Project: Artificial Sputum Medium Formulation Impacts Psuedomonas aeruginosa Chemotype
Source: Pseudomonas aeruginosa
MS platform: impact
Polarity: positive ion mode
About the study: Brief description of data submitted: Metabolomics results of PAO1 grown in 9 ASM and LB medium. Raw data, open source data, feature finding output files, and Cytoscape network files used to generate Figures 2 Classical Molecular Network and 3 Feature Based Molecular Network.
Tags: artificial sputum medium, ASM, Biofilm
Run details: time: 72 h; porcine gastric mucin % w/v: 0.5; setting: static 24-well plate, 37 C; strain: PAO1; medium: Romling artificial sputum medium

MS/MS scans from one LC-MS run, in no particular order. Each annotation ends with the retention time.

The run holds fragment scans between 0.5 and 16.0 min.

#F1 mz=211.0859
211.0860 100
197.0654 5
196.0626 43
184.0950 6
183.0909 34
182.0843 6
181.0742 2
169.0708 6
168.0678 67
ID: [M+H]+ of Pyocyanin (C13H10N2O); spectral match. Cn1c2cccc(=O)c-2nc2ccccc21. Observed at 1.8 min.

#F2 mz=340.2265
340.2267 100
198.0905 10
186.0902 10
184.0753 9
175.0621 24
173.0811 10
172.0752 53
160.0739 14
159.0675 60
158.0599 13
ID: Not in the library, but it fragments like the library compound (CCCCCC=CCc1c(C)c(O)c2ccccc2[n+]1[O-]) offset by +54.0470 = +C4H6. That gives C22H29NO2 ([M+H]+). The scaffold is a hypothesis. Observed at 6.9 min.

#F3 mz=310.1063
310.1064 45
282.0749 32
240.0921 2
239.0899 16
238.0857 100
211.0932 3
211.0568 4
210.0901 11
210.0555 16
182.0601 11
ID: Tentative composition C18H16NO4+. Observed at 2.5 min.

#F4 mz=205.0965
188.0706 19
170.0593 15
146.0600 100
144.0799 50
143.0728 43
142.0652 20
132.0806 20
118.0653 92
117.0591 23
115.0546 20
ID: Level 2: Tryptophan | C11H12N2O2 | [M+H]+ | NC(Cc1c[nH]c2ccccc12)C(=O)O. (Organoheterocyclic compounds > Indoles and derivatives). Observed at 1.3 min.

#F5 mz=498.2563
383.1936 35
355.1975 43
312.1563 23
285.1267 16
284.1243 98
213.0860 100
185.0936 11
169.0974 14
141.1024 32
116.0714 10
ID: Assigned ions: 284.1243 C12H18N3O5+, 213.0860 C9H13N2O4+. Likely formula C22H35N5O8 ([M+H]+, ion C22H36N5O8+). Class: Polypeptides. Observed at 2.3 min.
Structure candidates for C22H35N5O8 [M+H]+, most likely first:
- CC(N)C(=O)N1CCCC1C(=O)NC(CC(=O)O)C(=O)NC(C(=O)N1CCCC1C(=O)O)C(C)C (in silico) 20%
- not listed 80%

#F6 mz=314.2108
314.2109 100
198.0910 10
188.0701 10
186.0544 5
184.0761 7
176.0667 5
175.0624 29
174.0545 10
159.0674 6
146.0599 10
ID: Peaks explained: 198.0910 C13H12NO+, 188.0701 C11H10NO2+, 174.0545 C10H8NO2+. Likely formula C20H27NO2 ([M+H]+, ion C20H28NO2+). Class: Quinolines and derivatives. Observed at 6.9 min.
Structure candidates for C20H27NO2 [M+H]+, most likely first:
- CCCCCCCCCC=Cc1cc(=O)c2ccccc2n1O (in silico) 15%
- not listed 85%

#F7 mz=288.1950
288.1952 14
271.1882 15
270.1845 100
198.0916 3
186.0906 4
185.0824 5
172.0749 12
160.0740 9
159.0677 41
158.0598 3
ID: Assigned ions: 270.1845 C18H24NO+, 186.0906 C12H12NO+, 172.0749 C11H10NO+. Composition C18H26NO2+; not identified further. Class: Quinolines and derivatives. Observed at 5.1 min.

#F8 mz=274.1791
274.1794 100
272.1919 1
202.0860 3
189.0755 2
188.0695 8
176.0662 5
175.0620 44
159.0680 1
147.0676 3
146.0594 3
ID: Likely formula C17H23NO2 ([M+H]+, ion C17H24NO2+). Class: Quinolines and derivatives. Observed at 6.1 min.
Structure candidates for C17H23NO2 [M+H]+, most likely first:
- 3-hydroxy-2-octyl-1H-quinolin-4-one, CCCCCCCCc1nc2ccccc2c(O)c1O (in silico) 10%
- CCCCCCCc1[nH]c2ccccc2c(=O)c1OC (in silico) 3%
- not listed 87%

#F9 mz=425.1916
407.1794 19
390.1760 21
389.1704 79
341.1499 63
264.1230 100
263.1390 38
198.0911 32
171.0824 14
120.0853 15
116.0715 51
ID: Main product ions: 389.1704 C20H25N2O6+, 341.1499 C19H21N2O4+, 264.1230 C14H18NO4+, 263.1390 C14H19N2O3+. Likely formula C20H28N2O8 ([M+H]+, ion C20H29N2O8+). Class: Carboxylic acids and derivatives. Observed at 2.5 min.
Structure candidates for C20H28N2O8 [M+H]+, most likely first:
- O=C(CNC(Cc1ccccc1)C(=O)N1CCCC1C(=O)O)C(O)C(O)C(O)CO (in silico) 19%
- O=C(O)C1CCCN1C(=O)C(Cc1ccccc1)NCC1(O)OC(CO)C(O)C1O (in silico) 4%
- not listed 77%

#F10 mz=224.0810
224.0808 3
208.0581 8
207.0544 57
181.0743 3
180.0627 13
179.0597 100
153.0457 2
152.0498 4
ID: [M+H]+, C13H9N3O, NC(=O)c1cccc2nc3ccccc3nc12, phenazine-1-carboxamide [level 2]. Compound class: Organoheterocyclic compounds > Diazanaphthalenes. Observed at 4.0 min.

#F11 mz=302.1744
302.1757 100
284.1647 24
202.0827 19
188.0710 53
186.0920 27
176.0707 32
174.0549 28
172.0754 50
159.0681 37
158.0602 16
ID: Likely formula C18H23NO3 ([M+H]+, ion C18H24NO3+). Class: Quinolines and derivatives. Observed at 4.8 min.
Structure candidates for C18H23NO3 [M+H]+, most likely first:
- CCCCCC(=O)CCCc1cc(=O)c2ccccc2n1O (in silico) 10%
- not listed 90%

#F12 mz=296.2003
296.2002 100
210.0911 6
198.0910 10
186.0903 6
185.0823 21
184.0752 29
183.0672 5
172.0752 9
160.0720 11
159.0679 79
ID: Precursor ion composition C20H26NO+; no structure assigned. Observed at 6.4 min.

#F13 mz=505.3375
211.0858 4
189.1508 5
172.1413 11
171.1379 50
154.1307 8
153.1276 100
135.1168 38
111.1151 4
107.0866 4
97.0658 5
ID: Putatively Rha-C10-C10 (C26H48O9, [M+H]+): C(C)CCCCCC(CC(=O)OC(CCCCCCC)CC(=O)O)OC1OC(C)C(O)C(O)C1O Regioisomers cannot be ruled out by MS2. Observed at 6.8 min.

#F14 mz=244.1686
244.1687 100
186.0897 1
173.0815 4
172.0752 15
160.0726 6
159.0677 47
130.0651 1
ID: [M+H]+ of C16H21NO: HHQ, CCCCCCCc1cc(=O)c2ccccc2[nH]1. Class: Quinolines and derivatives. Observed at 5.3 min.
Structure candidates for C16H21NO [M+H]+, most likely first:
- HHQ, CCCCCCCc1cc(=O)c2ccccc2[nH]1 100%
- not listed 0%

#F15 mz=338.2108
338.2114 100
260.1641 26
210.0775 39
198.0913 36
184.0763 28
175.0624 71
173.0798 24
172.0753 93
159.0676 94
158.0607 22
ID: Peaks explained: 198.0913 C13H12NO+, 172.0753 C11H10NO+. C22H28NO2+ fits the precursor and fragments; [M+H]+ of C22H27NO2. Structure not assigned. Observed at 6.5 min.

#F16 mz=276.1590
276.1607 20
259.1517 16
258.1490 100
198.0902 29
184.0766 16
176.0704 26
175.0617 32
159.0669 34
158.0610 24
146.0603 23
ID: Likely formula C16H21NO3 ([M+H]+, ion C16H22NO3+). Class: Quinolines and derivatives. Observed at 4.4 min.

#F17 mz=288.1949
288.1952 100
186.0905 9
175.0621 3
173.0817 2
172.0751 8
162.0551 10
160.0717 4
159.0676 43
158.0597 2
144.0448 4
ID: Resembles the [M+H]+ spectrum of a known compound (CCCCCCCCCc1c(C)c(O)c2ccccc2[n+]1[O-], m/z 302.2115); the precursor differs by -CH2. Formula C18H25NO2, [M+H]+. Likely change: one CH2 fewer (demethylated form or lower homolog). Treat the relationship as a lead only. Observed at 6.2 min.

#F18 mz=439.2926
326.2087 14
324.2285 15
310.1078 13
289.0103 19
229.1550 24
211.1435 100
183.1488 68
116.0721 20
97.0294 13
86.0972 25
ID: Likely formula C22H38N4O5 ([M+H]+, ion C22H39N4O5+). Class: Polypeptides. Observed at 3.0 min.
Structure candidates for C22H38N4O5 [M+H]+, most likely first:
- CC(C)CC(N)C(=O)N1CCCC1C(=O)NC(CC(C)C)C(=O)N1CCCC1C(=O)O (in silico) 7%
- CCC(C)C(N)C(=O)N1CCCC1C(=O)NC(CC(C)C)C(=O)N1CCCC1C(=O)O (in silico) 4%
- CCC(C)C(NC(=O)C1CCCN1C(=O)C(N)CC(C)C)C(=O)N1CCCC1C(=O)O (in silico) 3%
- not listed 86%

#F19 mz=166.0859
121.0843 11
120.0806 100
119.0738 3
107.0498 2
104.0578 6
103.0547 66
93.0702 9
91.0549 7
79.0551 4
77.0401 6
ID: Phenylalanine, C9H11NO2, [M+H]+, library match (level 2). SMILES NC(Cc1ccccc1)C(=O)O. Belongs to Organic acids and derivatives > Carboxylic acids and derivatives. Observed at 0.6 min.

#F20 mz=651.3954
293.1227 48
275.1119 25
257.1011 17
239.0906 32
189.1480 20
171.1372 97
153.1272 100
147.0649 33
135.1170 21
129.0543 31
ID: Likely formula C32H58O13 ([M+H]+, ion C32H59O13+). Observed at 6.7 min.
Structure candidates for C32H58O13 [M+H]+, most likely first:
- Rha-Rha-C10-C10, CCCCCCCC(CC(=O)O)OC(=O)CC(CCCCCCC)OC1OC(C)C(O)C(O)C1OC1OC(C)C(O)C(O)C1O 49%
- CCCCCCCC(CC(=O)O)OC(=O)CC(CCCCCCC)OC1OC(C)C(O)C(OC2OC(C)C(O)C(O)C2O)C1O 8%
- not listed 43%

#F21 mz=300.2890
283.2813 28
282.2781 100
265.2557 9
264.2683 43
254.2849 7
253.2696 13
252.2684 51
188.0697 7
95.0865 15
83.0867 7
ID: Likely formula C18H37NO2 ([M+H]+, ion C18H38NO2+). Observed at 6.1 min.

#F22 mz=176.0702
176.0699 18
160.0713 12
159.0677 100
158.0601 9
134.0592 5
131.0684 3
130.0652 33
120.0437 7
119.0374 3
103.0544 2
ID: Likely formula C10H9NO2 ([M+H]+, ion C10H10NO2+). Class: Quinolines and derivatives. Observed at 2.7 min.
Structure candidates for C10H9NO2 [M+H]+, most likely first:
- 1-hydroxy-2-methylquinolin-4-one, Cc1cc(=O)c2ccccc2n1O 46%
- not listed 54%

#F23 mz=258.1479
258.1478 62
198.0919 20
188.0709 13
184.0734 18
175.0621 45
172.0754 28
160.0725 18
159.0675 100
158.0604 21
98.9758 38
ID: Likely formula C16H19NO2 ([M+H]+, ion C16H20NO2+). Class: Quinolines and derivatives. Observed at 4.9 min.

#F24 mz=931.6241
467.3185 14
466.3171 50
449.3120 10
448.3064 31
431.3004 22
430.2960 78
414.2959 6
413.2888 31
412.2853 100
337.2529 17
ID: Fragments: 466.3171 C26H44NO6+, 430.2960 C26H40NO4+, 412.2853 C26H38NO3+. Composition C52H87N2O12+; not identified further. Class: Steroids and steroid derivatives. Observed at 4.7 min.

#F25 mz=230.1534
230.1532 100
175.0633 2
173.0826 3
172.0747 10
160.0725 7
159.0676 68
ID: Likely formula C15H19NO ([M+H]+, ion C15H20NO+). Class: Quinolines and derivatives. Observed at 4.9 min.
Structure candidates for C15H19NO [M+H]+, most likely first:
- 2-hexyl-1H-quinolin-4-one, CCCCCCc1cc(=O)c2ccccc2[nH]1 (in silico) 19%
- 2-(2,3-dimethylbutyl)quinoline-4-one, CC(C)C(C)Cc1cc(=O)c2ccccc2[nH]1 7%
- not listed 74%

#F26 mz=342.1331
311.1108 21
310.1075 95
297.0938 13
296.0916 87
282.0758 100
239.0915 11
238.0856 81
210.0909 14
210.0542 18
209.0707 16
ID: Fragment formulas: 310.1075 C18H16NO4+, 296.0916 C17H14NO4+, 282.0758 C16H12NO4+, 238.0856 C15H12NO2+, 210.0909 C14H12NO+, 210.0542 C13H8NO2+. Composition C19H20NO5+; not identified further. Observed at 3.2 min.

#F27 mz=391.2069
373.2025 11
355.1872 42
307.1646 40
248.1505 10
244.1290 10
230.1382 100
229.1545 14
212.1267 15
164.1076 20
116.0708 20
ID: Assigned ions: 355.1872 C17H27N2O6+, 307.1646 C16H23N2O4+, 230.1382 C11H20NO4+. Likely formula C17H30N2O8 ([M+H]+, ion C17H31N2O8+). Class: Carboxylic acids and derivatives. Observed at 2.0 min.
Structure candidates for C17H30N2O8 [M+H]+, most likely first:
- CC(C)CC(NCC(=O)C(O)C(O)C(O)CO)C(=O)N1CCCC1C(=O)O (in silico) 17%
- CCC(C)C(NCC(=O)C(O)C(O)C(O)CO)C(=O)N1CCCC1C(=O)O (in silico) 3%
- not listed 80%

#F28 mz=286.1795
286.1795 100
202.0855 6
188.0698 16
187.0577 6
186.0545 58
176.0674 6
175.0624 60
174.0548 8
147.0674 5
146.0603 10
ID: Main product ions: 188.0698 C11H10NO2+, 186.0545 C11H8NO2+, 174.0548 C10H8NO2+, 146.0603 C9H8NO+. Likely formula C18H23NO2 ([M+H]+, ion C18H24NO2+). Observed at 6.8 min.
Structure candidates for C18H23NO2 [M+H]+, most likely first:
- 1-hydroxy-2-(non-1-en-1-yl)quinolin-4-one, CCCCCCCC=Cc1cc(=O)c2ccccc2n1O 30%
- CCCCCCCC=Cc1[nH]c2ccccc2c(=O)c1O (in silico) 12%
- not listed 58%

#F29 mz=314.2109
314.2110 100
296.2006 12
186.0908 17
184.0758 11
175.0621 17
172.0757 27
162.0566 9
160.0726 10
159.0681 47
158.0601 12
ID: Peaks explained: 296.2006 C20H26NO+, 186.0908 C12H12NO+, 172.0757 C11H10NO+. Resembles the [M+H]+ spectrum of a known compound (CCCCCC=CCc1c(C)c(O)c2ccccc2[n+]1[O-], m/z 286.1802); the precursor differs by +C2H4. Likely C20H27NO2, observed as [M+H]+. The link is tentative. Observed at 6.5 min.

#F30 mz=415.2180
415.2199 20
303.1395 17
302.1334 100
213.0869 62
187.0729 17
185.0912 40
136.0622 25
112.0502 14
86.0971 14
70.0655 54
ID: Likely formula C18H30N4O7 ([M+H]+, ion C18H31N4O7+). Observed at 2.0 min.
Structure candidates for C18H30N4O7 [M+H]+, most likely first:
- CCC(C)C(N)C(=O)N1CCCC1C(=O)NC(CC(=O)O)C(=O)NC(C)C(=O)O (in silico) 11%
- CC(C)CC(N)C(=O)N1CCCC1C(=O)NC(CC(=O)O)C(=O)NC(C)C(=O)O (in silico) 6%
- not listed 83%

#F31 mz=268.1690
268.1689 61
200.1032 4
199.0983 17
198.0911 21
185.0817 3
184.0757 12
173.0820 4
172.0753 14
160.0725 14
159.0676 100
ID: Likely formula C18H21NO ([M+H]+, ion C18H22NO+). Class: Quinolines and derivatives. Observed at 5.2 min.
Structure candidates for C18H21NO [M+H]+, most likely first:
- 2-nona-3,6-dienyl-1H-quinolin-4-one, CCC=CCC=CCCc1cc(=O)c2ccccc2[nH]1 30%
- not listed 70%

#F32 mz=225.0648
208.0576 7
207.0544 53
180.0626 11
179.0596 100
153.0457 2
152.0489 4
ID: Putatively phenazine-1-carboxylic acid (C13H8N2O2, [M+H]+): c12nc3ccccc3nc1cccc2C(=O)O. Class: Diazanaphthalenes. Observed at 4.4 min.

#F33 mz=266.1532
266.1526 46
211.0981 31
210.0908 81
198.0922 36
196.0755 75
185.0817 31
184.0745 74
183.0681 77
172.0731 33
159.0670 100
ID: Peaks explained: 210.0908 C14H12NO+, 196.0755 C13H10NO+, 184.0745 C12H10NO+. Level 4: C18H19NO | [M+H]+. Observed at 5.7 min.
